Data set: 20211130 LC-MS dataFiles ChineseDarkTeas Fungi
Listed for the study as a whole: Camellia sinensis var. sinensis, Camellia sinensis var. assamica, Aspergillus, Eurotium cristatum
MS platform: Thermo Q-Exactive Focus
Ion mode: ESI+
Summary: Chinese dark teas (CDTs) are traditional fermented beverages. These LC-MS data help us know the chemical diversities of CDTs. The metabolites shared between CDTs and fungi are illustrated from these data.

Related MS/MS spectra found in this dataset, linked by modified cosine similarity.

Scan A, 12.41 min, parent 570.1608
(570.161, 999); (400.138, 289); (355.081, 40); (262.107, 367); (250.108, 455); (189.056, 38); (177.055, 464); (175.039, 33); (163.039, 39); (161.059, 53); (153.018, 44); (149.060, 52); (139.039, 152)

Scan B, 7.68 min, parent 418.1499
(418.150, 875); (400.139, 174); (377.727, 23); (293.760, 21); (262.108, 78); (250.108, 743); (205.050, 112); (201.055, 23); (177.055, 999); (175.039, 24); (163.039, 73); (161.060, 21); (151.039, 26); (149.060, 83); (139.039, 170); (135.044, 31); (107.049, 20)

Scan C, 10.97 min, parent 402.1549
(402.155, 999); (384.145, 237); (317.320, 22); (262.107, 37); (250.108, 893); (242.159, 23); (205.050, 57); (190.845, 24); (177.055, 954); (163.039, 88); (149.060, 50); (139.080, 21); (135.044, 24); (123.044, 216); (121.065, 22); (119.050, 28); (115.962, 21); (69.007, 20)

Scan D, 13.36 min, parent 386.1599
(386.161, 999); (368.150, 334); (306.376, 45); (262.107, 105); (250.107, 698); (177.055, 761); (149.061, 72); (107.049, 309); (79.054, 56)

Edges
C to B: +15.995, +O
D to C: +15.995, +O
B to A: +152.011, +C7H4O4

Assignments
C: [M+H]+ of C21H23NO7. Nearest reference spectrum Puerins I-IV, CCN1C(=O)CCC1c1c(O)cc(O)c2c1OC(c1ccc(O)c(O)c1)C(O)C2; the fit is partial, so an isomer is as likely. Compound class: Flavonoids.
B: Fragments: 250.108 C13H16NO4+, 177.055 C10H9O3+, 139.039 C7H7O3+. Tentative: N-ethyl-2-pyrrolidinone substituted flavan-3-ols (three hydroxy groups on B-ring) (C21H23NO8, [M+H]+), Oc1cc(O)c2c(c1C1CCC(=O)N1CC)OC(c1cc(O)c(O)c(O)c1)C(O)C2, or a close isomer. Belongs to Phenylpropanoids and polyketides > Flavonoids.
D: Composition C21H24NO6+; not identified further.
A: Formula C28H27NO12, ion [M+H]+. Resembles Purines V-VIII gallate (CCN1C(=O)CCC1c1c(O)cc(O)c2c1OC(c1cc(O)c(O)c(O)c1)C(OC(=O)c1cc(O)c(O)c(O)c1)C2) but not peak for peak; possibly an isomer.
